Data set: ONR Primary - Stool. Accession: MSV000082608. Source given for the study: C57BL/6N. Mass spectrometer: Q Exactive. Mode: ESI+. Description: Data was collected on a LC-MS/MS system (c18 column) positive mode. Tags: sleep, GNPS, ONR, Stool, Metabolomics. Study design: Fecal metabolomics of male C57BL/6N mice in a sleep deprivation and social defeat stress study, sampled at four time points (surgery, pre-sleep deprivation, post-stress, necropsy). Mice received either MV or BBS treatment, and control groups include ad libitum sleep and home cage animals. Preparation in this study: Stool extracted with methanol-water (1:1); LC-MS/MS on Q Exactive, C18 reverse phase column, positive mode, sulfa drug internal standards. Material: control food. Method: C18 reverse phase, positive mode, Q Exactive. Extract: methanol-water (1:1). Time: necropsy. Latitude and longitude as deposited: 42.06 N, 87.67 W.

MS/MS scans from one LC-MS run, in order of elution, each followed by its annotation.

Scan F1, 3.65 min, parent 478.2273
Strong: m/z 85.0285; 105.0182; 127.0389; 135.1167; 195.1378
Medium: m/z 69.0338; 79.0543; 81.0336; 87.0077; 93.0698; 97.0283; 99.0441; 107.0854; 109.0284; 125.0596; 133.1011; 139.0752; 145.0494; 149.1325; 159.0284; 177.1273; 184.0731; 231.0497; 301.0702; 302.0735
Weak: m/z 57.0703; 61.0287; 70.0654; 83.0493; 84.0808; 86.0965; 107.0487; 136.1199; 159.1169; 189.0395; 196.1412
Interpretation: Ion C21H36NO11+, likely [M+NH4]+ of C21H32O11; structure open. Estimated probability 0.99.
Peaks: 61.0287 C2H5O2+; 69.0338 C4H5O+; 79.0543 C6H7+; 81.0336 C5H5O+; 85.0285 C4H5O2+; 87.0077 C3H3O3+; 93.0698 C7H9+; 97.0283 C5H5O2+; 99.0441 C5H7O2+; 105.0182 C3H5O4+; 107.0854 C8H11+; 109.0284 C6H5O2+; 125.0596 C7H9O2+; 127.0389 C6H7O3+; 133.1011 C10H13+; 135.1167 C10H15+; 139.0752 C8H11O2+; 145.0494 C6H9O4+; 149.1325 C11H17+; 159.0284 C6H7O5+; 159.1169 C12H15+; 177.1273 C12H17O+; 184.0731 C9H12O4+•; 195.1378 C12H19O2+; 231.0497 C9H11O7+
Chance of each structure for C21H32O11 [M+NH4]+: CCC=CCC1C(CC(=O)O)CCC1OC1OC(COC(=O)CC(=O)O)C(O)C(O)C1O (in silico) 0.12; other 0.88

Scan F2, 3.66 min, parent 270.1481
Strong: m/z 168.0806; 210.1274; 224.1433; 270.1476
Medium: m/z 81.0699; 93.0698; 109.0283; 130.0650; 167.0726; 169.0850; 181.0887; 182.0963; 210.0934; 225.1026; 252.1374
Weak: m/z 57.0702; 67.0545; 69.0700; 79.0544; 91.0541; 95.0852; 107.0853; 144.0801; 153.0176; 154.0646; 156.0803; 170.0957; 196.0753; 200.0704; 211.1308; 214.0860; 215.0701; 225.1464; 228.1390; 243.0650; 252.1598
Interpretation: Composition C17H20NO2+; not identified further. Estimated probability 0.99.
Peaks: 67.0545 C5H7+; 79.0544 C6H7+; 81.0699 C6H9+; 93.0698 C7H9+; 95.0852 C7H11+; 107.0853 C8H11+; 109.0283 C6H5O2+; 130.0650 C9H8N+; 144.0801 C10H10N+; 156.0803 C11H10N+; 168.0806 C12H10N+; 182.0963 C13H12N+ loss of C4H8O2; 210.1274 C15H16N+ loss of C2H4O2; 214.0860 C13H12NO2+ loss of C4H8; 224.1433 C16H18N+ loss of CH2O2; 252.1374 C17H18NO+ loss of H2O; 270.1476 C17H20NO2+ (precursor)

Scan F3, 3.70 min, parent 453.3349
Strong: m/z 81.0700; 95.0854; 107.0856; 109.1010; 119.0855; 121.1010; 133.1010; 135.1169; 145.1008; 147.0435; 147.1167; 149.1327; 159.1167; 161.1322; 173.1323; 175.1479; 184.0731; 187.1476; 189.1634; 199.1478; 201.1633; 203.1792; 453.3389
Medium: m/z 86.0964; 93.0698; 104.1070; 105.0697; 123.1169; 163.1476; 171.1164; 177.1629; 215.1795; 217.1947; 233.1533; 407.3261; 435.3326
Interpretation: Unassigned.

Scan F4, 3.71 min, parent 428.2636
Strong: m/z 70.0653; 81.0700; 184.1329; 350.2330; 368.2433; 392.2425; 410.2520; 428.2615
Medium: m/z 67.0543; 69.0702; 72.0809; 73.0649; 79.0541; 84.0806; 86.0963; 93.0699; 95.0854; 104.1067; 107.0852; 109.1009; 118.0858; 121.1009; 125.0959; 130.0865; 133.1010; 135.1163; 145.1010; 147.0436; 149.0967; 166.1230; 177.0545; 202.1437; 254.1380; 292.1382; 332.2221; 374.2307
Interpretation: Composition C22H38NO7+; not identified further. Estimated probability 0.99.
Peaks: 67.0543 C5H7+; 69.0702 C5H9+; 70.0653 C4H8N+; 72.0809 C4H10N+; 73.0649 C4H9O+; 79.0541 C6H7+; 81.0700 C6H9+; 84.0806 C5H10N+; 86.0963 C5H12N+; 93.0699 C7H9+; 95.0854 C7H11+; 104.1067 C5H14NO+; 107.0852 C8H11+; 109.1009 C8H13+; 118.0858 C5H12NO2+; 121.1009 C9H13+; 125.0959 C8H13O+; 130.0865 C6H12NO2+; 133.1010 C10H13+; 135.1163 C10H15+; 145.1010 C11H13+; 147.0436 C9H7O2+; 149.0967 C10H13O+; 166.1230 C10H16NO+; 177.0545 C10H9O3+; 184.1329 C10H18NO2+; 202.1437 C10H20NO3+; 254.1380 C13H20NO4+; 292.1382 C12H22NO7+; 332.2221 C20H30NO3+ loss of C2H8O4; 350.2330 C20H32NO4+ loss of C2H6O3; 368.2433 C20H34NO5+ loss of C2H4O2; 374.2307 C22H32NO4+ loss of 3 H2O; 392.2425 C22H34NO5+ loss of 2 H2O; 410.2520 C22H36NO6+ loss of H2O; 428.2615 C22H38NO7+ (precursor)

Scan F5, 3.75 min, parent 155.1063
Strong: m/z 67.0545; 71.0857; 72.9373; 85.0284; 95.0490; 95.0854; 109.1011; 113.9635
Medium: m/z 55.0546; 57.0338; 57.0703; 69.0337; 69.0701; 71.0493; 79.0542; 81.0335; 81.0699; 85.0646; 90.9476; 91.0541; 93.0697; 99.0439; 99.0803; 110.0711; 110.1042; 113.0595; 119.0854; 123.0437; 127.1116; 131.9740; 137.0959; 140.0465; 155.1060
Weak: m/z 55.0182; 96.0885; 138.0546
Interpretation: Composition C9H15O2+; not identified further. Estimated probability 1.00.
Peaks: 55.0182 C3H3O+; 55.0546 C4H7+; 57.0338 C3H5O+ loss of C6H10O; 57.0703 C4H9+ loss of C5H6O2; 67.0545 C5H7+ loss of C4H8O2; 69.0337 C4H5O+ loss of C5H10O; 69.0701 C5H9+ loss of C4H6O2; 71.0493 C4H7O+ loss of C5H8O; 71.0857 C5H11+ loss of C4H4O2; 79.0542 C6H7+ loss of C3H8O2; 81.0335 C5H5O+ loss of C4H10O; 81.0699 C6H9+ loss of C3H6O2; 85.0284 C4H5O2+ loss of C5H10; 85.0646 C5H9O+ loss of C4H6O; 91.0541 C7H7+ loss of C2H8O2; 93.0697 C7H9+ loss of C2H6O2; 95.0490 C6H7O+ loss of C3H8O; 95.0854 C7H11+ loss of C2H4O2; 99.0439 C5H7O2+ loss of C4H8; 99.0803 C6H11O+ loss of C3H4O; 109.1011 C8H13+ loss of CH2O2; 113.0595 C6H9O2+ loss of C3H6; 119.0854 C9H11+ loss of 2 H2O; 127.1116 C8H15O+ loss of CO; 137.0959 C9H13O+ loss of H2O; 155.1060 C9H15O2+ (precursor)
Chance of each structure: 5-pentyl-3H-furan-2-one, CCCCCC1=CCC(=O)O1 as [M+H]+ 0.10; 4-oxononanoic acid, CCCCCC(=O)CCC(=O)O as [M+H-H2O]+ 0.06; other 0.84

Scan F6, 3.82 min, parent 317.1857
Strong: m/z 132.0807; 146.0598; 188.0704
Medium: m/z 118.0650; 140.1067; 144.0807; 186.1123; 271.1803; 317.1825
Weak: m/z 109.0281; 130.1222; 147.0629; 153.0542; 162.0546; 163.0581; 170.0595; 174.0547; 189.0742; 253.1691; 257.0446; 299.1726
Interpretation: Ion C18H25N2O3+, likely [M+H]+ of C18H24N2O3; structure open. Estimated probability 1.00.
Peaks: 109.0281 C6H5O2+; 118.0650 C8H8N+; 132.0807 C9H10N+; 140.1067 C8H14NO+; 144.0807 C10H10N+; 146.0598 C9H8NO+; 174.0547 C10H8NO2+; 186.1123 C9H16NO3+; 188.0704 C11H10NO2+; 271.1803 C17H23N2O+ loss of CH2O2; 317.1825 C18H25N2O3+ (precursor)

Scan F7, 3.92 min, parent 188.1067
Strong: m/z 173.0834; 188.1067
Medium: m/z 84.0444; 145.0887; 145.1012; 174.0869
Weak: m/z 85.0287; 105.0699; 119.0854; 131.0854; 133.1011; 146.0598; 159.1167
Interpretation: Composition C12H14NO+; not identified further. Estimated probability 0.99.
Peaks: 84.0444 C4H6NO+; 131.0854 C10H11+ loss of C2H3NO; 145.0887 C10H11N+•; 145.1012 C11H13+ loss of HNCO; 146.0598 C9H8NO+ loss of C3H6; 173.0834 C11H11NO+•; 188.1067 C12H14NO+ (precursor)

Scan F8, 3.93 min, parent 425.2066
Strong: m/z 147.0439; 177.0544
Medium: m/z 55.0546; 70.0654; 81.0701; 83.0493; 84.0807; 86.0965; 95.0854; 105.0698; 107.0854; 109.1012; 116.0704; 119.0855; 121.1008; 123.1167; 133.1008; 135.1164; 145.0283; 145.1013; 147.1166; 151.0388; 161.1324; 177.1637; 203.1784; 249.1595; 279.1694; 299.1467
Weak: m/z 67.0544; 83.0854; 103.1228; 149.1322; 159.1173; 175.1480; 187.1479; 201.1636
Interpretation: Ion C24H29N2O5+, likely [M+H]+ of C24H28N2O5; structure open. Likely class: Cinnamic acids and derivatives. Estimated probability 0.99.
Peaks: 55.0546 C4H7+; 70.0654 C4H8N+; 81.0701 C6H9+; 83.0493 C5H7O+; 84.0807 C5H10N+; 86.0965 C5H12N+; 95.0854 C7H11+; 105.0698 C8H9+; 107.0854 C8H11+; 109.1012 C8H13+; 116.0704 C5H10NO2+; 119.0855 C9H11+; 121.1008 C9H13+; 123.1167 C9H15+; 133.1008 C10H13+; 135.1164 C10H15+; 145.0283 C9H5O2+; 145.1013 C11H13+; 147.0439 C9H7O2+; 147.1166 C11H15+; 149.1322 C11H17+; 151.0388 C8H7O3+; 161.1324 C12H17+; 177.0544 C10H9O3+; 177.1637 C13H21+; 203.1784 C15H23+; 249.1595 C14H21N2O2+; 279.1694 C15H23N2O3+
Chance of each structure for C24H28N2O5 [M+H]+: COc1cc(C=CC(=O)NCCCCCNC(=O)C=Cc2ccc(O)cc2)ccc1O (in silico) 0.12; COc1cc(C=CC(=O)N(CCCCCN)C(=O)C=Cc2ccc(O)cc2)ccc1O (in silico) 0.04; other 0.84

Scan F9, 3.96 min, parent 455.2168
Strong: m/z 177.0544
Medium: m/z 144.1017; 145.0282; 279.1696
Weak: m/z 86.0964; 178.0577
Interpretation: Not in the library, but it fragments like Diferuloyl putrescine (COc1cc(C=CC(=O)NCCCCNC(=O)C=Cc2ccc(O)c(OC)c2)ccc1O) offset by +14.0157 = +CH2. (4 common, 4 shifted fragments) Likely C25H30N2O6, observed as [M+H]+. Likely change: one more CH2 (methylated form or homolog). The link is tentative.
Peaks: 145.0282 C9H5O2+; 177.0544 C10H9O3+; 279.1696 C15H23N2O3+

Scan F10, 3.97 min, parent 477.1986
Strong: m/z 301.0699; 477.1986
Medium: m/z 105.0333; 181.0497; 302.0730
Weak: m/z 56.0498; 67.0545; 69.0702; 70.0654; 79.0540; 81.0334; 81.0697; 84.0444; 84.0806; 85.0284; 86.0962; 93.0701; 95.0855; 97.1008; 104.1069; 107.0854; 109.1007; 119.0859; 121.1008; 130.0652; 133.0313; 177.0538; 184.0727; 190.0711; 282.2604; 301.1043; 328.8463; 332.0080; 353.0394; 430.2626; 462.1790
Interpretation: Ion C25H30N2NaO6+, likely [M+Na]+ of C25H30N2O6; structure open. Likely class: Cinnamic acids and derivatives. This ion alone may not settle the call. Estimated probability 0.93.
Peaks: 70.0654 C4H8N+; 81.0697 C6H9+; 84.0806 C5H10N+; 86.0962 C5H12N+; 104.1069 C5H14NO+; 105.0333 C7H5O+; 181.0497 C9H9O4+; 184.0727 C10H11NNaO+; 301.0699 C16H13O6+; 477.1986 C25H30N2NaO6+ (precursor)

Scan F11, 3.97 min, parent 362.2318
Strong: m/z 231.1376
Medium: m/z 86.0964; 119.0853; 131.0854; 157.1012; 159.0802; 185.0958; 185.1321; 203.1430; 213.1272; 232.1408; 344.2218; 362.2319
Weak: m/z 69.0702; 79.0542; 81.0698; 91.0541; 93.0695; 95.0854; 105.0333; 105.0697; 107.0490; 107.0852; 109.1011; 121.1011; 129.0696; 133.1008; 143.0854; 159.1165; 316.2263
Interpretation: Ion C21H32NO4+, likely [M+H]+ of C21H31NO4; structure open. Estimated probability 0.78.
Peaks: 86.0964 C5H12N+; 119.0853 C9H11+; 131.0854 C10H11+; 143.0854 C11H11+; 157.1012 C12H13+; 159.0802 C11H11O+; 185.0958 C13H13O+; 185.1321 C14H17+; 203.1430 C14H19O+; 213.1272 C15H17O+; 231.1376 C15H19O2+; 316.2263 C20H30NO2+ loss of CH2O2; 344.2218 C21H30NO3+ loss of H2O; 362.2319 C21H32NO4+ (precursor)

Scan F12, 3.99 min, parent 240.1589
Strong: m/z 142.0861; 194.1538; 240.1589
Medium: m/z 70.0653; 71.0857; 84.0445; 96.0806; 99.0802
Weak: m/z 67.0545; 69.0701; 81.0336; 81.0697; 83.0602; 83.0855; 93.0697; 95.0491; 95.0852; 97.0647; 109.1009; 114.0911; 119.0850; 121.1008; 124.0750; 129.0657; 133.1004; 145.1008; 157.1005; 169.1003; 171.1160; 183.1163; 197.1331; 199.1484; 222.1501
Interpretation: Composition C13H22NO3+; not identified further. Likely class: Carboxylic acids and derivatives. Estimated probability 1.00.
Peaks: 70.0653 C4H8N+; 71.0857 C5H11+; 81.0697 C6H9+; 84.0445 C4H6NO+; 96.0806 C6H10N+; 99.0802 C6H11O+; 142.0861 C7H12NO2+ loss of C6H10O; 194.1538 C12H20NO+ loss of CH2O2; 240.1589 C13H22NO3+ (precursor)

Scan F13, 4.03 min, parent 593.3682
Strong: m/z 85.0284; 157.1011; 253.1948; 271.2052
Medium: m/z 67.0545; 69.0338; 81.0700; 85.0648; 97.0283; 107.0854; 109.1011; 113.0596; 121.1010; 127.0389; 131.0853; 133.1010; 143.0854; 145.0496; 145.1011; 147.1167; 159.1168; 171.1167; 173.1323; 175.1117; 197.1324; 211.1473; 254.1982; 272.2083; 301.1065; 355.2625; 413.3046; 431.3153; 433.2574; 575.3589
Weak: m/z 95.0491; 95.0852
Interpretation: Ion C33H53O9+, likely [M+H]+ of C33H52O9; structure open. Likely class: Steroids and steroid derivatives. Estimated probability 0.98.
Peaks: 67.0545 C5H7+; 69.0338 C4H5O+; 81.0700 C6H9+; 85.0284 C4H5O2+; 85.0648 C5H9O+; 95.0491 C6H7O+; 95.0852 C7H11+; 97.0283 C5H5O2+; 107.0854 C8H11+; 109.1011 C8H13+; 113.0596 C6H9O2+; 121.1010 C9H13+; 127.0389 C6H7O3+; 131.0853 C10H11+; 133.1010 C10H13+; 143.0854 C11H11+; 145.0496 C6H9O4+; 145.1011 C11H13+; 147.1167 C11H15+; 157.1011 C12H13+; 159.1168 C12H15+; 171.1167 C13H15+; 173.1323 C13H17+; 175.1117 C12H15O+; 197.1324 C15H17+; 211.1473 C16H19+; 253.1948 C19H25+; 271.2052 C19H27O+; 301.1065 C17H17O5+; 355.2625 C24H35O2+; 413.3046 C27H41O3+; 431.3153 C27H43O4+; 433.2574 C25H37O6+; 575.3589 C33H51O8+ loss of H2O

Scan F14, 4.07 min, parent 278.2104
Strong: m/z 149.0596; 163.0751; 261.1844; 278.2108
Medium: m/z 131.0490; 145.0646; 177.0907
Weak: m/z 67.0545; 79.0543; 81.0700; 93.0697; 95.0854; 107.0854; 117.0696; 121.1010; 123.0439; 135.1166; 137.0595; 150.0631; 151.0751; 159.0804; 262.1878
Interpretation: Composition C17H28NO2+; not identified further. Estimated probability 0.99.
Peaks: 93.0697 C7H9+; 131.0490 C9H7O+; 137.0595 C8H9O2+; 145.0646 C10H9O+; 149.0596 C9H9O2+; 151.0751 C9H11O2+; 163.0751 C10H11O2+; 177.0907 C11H13O2+; 261.1844 C17H25O2+ loss of NH3; 278.2108 C17H28NO2+ (precursor)

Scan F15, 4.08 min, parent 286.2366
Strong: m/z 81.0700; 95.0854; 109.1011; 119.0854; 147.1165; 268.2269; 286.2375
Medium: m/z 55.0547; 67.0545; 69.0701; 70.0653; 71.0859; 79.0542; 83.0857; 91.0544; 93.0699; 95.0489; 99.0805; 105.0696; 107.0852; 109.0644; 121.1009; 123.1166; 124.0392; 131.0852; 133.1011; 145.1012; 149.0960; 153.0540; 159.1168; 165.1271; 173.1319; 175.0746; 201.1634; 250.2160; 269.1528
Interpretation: Ion formula probably C16H32NO3+. Estimated probability 0.90.
Peaks: 55.0547 C4H7+; 67.0545 C5H7+; 69.0701 C5H9+; 70.0653 C4H8N+; 71.0859 C5H11+; 79.0542 C6H7+; 81.0700 C6H9+; 83.0857 C6H11+; 91.0544 C7H7+; 93.0699 C7H9+; 95.0489 C6H7O+; 95.0854 C7H11+; 99.0805 C6H11O+; 105.0696 C8H9+; 107.0852 C8H11+; 109.0644 C7H9O+; 109.1011 C8H13+; 119.0854 C9H11+; 121.1009 C9H13+; 123.1166 C9H15+; 131.0852 C10H11+; 133.1011 C10H13+; 145.1012 C11H13+; 147.1165 C11H15+; 149.0960 C10H13O+; 173.1319 C13H17+; 201.1634 C15H21+ loss of CH11NO3; 250.2160 C16H28NO+ loss of 2 H2O; 268.2269 C16H30NO2+ loss of H2O; 286.2375 C16H32NO3+ (precursor)

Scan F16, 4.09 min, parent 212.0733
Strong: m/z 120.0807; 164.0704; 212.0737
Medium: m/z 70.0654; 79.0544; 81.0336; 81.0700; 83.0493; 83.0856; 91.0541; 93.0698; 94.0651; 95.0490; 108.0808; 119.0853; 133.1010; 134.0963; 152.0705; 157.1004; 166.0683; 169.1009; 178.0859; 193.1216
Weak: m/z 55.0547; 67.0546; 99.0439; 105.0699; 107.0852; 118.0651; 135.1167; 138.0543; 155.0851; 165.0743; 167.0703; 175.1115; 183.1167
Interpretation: Composition C10H14NO2S+; not identified further. Estimated probability 0.98.
Peaks: 55.0547 C4H7+; 67.0546 C5H7+; 70.0654 C4H8N+; 79.0544 C6H7+; 81.0336 C5H5O+; 81.0700 C6H9+; 83.0493 C5H7O+; 83.0856 C6H11+; 91.0541 C7H7+; 93.0698 C7H9+; 94.0651 C6H8N+; 95.0490 C6H7O+; 99.0439 C5H7O2+; 105.0699 C8H9+; 107.0852 C8H11+; 108.0808 C7H10N+; 118.0651 C8H8N+ loss of C2H6O2S; 119.0853 C9H11+ loss of CH3NO2S; 120.0807 C8H10N+ loss of C2H4O2S; 133.1010 C10H13+ loss of HNO2S; 134.0963 C9H12N+ loss of CH2O2S; 138.0543 C7H8NO2+ loss of C3H6S; 152.0705 C8H10NO2+ loss of C2H4S; 164.0704 C9H10NO2+ loss of CH4S; 166.0683 C9H12NS+ loss of CH2O2; 178.0859 C10H12NO2+ loss of H2S; 212.0737 C10H14NO2S+ (precursor)

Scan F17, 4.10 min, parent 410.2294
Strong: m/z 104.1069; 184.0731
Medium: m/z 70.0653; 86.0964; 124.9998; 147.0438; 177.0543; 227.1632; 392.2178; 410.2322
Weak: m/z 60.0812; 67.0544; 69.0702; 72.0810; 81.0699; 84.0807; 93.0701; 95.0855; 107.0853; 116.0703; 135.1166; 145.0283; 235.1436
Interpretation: Fragments are those of a lysophosphatidylcholine. Mass fits LPC 10:1, C18H36NO7P, as [M+H]+. Double-bond position and branching are not determined.
Peaks: 70.0653 C4H8N+; 86.0964 C5H12N+; 95.0855 C7H11+; 104.1069 C5H14NO+; 124.9998 C2H6O4P+; 147.0438 C9H7O2+; 177.0543 C10H9O3+; 184.0731 C5H15NO4P+; 227.1632 C13H23O3+; 392.2178 C18H35NO6P+ loss of H2O; 410.2322 C18H37NO7P+ (precursor)

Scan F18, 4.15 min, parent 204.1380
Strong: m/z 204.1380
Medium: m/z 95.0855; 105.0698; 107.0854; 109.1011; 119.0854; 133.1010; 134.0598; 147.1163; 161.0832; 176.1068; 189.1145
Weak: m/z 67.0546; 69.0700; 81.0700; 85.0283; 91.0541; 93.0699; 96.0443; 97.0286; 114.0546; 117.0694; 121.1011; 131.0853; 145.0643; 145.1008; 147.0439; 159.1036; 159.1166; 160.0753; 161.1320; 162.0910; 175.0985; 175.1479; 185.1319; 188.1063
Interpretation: Ion formula probably C13H18NO+. Estimated probability 0.90.
Peaks: 67.0546 C5H7+; 69.0700 C5H9+; 81.0700 C6H9+; 91.0541 C7H7+; 93.0699 C7H9+; 95.0855 C7H11+; 96.0443 C5H6NO+; 105.0698 C8H9+ loss of C5H9NO; 107.0854 C8H11+ loss of C5H7NO; 109.1011 C8H13+ loss of C5H5NO; 117.0694 C9H9+ loss of C4H9NO; 119.0854 C9H11+ loss of C4H7NO; 121.1011 C9H13+ loss of C4H5NO; 131.0853 C10H11+ loss of C3H7NO; 133.1010 C10H13+ loss of C3H5NO; 134.0598 C8H8NO+ loss of C5H10; 145.0643 C10H9O+ loss of C3H9N; 145.1008 C11H13+ loss of C2H5NO; 147.1163 C11H15+ loss of C2H3NO; 159.1166 C12H15+ loss of CH3NO; 160.0753 C10H10NO+ loss of C3H8; 161.0832 C10H11NO+•; 161.1320 C12H17+ loss of HNCO; 162.0910 C10H12NO+ loss of C3H6; 175.0985 C11H13NO+•; 176.1068 C11H14NO+ loss of C2H4; 188.1063 C12H14NO+ loss of CH4; 189.1145 C12H15NO+•; 204.1380 C13H18NO+ (precursor)
